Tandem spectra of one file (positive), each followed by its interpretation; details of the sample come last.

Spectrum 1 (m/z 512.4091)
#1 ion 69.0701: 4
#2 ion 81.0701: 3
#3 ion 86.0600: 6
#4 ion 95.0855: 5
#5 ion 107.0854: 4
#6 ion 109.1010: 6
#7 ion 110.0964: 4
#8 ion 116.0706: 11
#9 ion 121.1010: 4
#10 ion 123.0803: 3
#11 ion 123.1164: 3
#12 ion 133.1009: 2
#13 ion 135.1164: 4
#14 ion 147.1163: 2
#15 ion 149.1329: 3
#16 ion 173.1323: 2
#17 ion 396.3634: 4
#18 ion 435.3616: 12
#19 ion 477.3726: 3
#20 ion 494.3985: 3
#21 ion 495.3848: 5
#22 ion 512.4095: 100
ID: Ion formula C33H54NO3+; adduct and structure open. Estimated probability 0.97. It comes off at 8.7 min.
Annotated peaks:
69.0701: C5H9+
81.0701: C6H9+
86.0600: C4H8NO+
95.0855: C7H11+
107.0854: C8H11+
109.1010: C8H13+
110.0964: C7H12N+
116.0706: C5H10NO2+
121.1010: C9H13+
123.0803: C8H11O+
123.1164: C9H15+
135.1164: C10H15+
147.1163: C11H15+
149.1329: C11H17+
173.1323: C13H17+
396.3634: C28H46N+ (loss of C5H8O3)
435.3616: C31H47O+ (loss of C2H7NO2)
477.3726: C33H49O2+ (loss of H2O + NH3)
494.3985: C33H52NO2+ (loss of H2O)
495.3848: C33H51O3+ (loss of NH3)
512.4095: C33H54NO3+ precursor

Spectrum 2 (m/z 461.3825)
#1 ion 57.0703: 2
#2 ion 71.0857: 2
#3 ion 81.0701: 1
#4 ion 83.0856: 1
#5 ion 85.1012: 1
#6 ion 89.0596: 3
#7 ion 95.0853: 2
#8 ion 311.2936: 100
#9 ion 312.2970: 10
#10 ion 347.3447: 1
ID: Likely formula C26H52O6 ([M+H]+, ion C26H53O6+). Estimated probability 0.97. It comes off at 8.6 min.
Annotated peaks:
311.2936: C20H39O2+ (loss of C6H14O4)
Chance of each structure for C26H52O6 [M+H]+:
42% 2-[2-[2-(2-hydroxyethoxy)ethoxy]ethoxy]ethyl octadecanoate, CCCCCCCCCCCCCCCCCC(=O)OCCOCCOCCOCCO
58% not listed

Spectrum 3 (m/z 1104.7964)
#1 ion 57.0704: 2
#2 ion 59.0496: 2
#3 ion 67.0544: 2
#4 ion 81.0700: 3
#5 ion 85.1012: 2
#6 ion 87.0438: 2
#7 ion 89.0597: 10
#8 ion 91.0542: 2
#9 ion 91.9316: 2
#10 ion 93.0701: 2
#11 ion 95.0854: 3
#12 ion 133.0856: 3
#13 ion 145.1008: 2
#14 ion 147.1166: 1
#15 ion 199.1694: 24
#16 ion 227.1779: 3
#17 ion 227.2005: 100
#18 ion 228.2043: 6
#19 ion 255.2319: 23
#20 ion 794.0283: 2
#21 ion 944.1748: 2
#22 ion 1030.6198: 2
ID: No confident match or formula. It comes off at 9.1 min.

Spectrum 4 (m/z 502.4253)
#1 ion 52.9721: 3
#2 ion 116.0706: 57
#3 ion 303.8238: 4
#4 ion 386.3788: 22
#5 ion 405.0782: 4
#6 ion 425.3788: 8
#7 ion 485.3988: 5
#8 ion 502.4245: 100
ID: Tentative composition C32H56NO3+. Estimated probability 0.66. It comes off at 9.2 min.
Annotated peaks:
116.0706: C5H10NO2+
386.3788: C27H48N+ (loss of C5H8O3)
425.3788: C30H49O+ (loss of C2H7NO2)
485.3988: C32H53O3+ (loss of NH3)
502.4245: C32H56NO3+ precursor

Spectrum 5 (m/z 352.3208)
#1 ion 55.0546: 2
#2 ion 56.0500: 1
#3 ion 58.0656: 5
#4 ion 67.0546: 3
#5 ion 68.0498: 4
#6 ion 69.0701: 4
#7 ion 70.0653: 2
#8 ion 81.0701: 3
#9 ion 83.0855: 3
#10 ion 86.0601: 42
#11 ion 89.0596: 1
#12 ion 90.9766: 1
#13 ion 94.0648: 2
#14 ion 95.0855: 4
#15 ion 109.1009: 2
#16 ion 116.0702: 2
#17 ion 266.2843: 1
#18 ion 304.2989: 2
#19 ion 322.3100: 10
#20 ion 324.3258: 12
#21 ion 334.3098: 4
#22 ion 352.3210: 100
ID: Likely formula C22H41NO2 ([M+H]+, ion C22H42NO2+). Estimated probability 0.92. It comes off at 8.1 min.
Annotated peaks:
55.0546: C4H7+
58.0656: C3H8N+
67.0546: C5H7+
68.0498: C4H6N+
69.0701: C5H9+
70.0653: C4H8N+
81.0701: C6H9+
83.0855: C6H11+
86.0601: C4H8NO+
95.0855: C7H11+
109.1009: C8H13+
304.2989: C21H38N+ (loss of CH4O2)
322.3100: C21H40NO+ (loss of CH2O)
324.3258: C21H42NO+ (loss of CO)
334.3098: C22H40NO+ (loss of H2O)
352.3210: C22H42NO2+ precursor

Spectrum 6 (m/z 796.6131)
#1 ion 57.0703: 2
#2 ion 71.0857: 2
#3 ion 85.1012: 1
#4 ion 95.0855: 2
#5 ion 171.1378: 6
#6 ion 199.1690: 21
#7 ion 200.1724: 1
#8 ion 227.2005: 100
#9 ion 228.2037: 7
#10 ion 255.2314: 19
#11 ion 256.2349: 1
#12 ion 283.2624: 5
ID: Likely formula C42H82O12 ([M+NH4]+, ion C42H86NO12+). Estimated probability 0.95. It comes off at 9.3 min.
Annotated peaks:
171.1378: C10H19O2+
199.1690: C12H23O2+
227.2005: C14H27O2+
255.2314: C16H31O2+
283.2624: C18H35O2+
Chance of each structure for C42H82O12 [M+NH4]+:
44% CCCCCCCCCCCC(=O)OCCOCCOCCOCCOCCOCCOCCOCCOCCOC(=O)CCCCCCCCCCC
6% CCCCCCCCCCCCCC(=O)OCCOCCOCCOCCOCCOCCOCCOCCOCCOC(=O)CCCCCCCCC (in silico)
50% not listed

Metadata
Organism or sample type: Homo sapiens
Mass spectrometer: Q Exactive
Study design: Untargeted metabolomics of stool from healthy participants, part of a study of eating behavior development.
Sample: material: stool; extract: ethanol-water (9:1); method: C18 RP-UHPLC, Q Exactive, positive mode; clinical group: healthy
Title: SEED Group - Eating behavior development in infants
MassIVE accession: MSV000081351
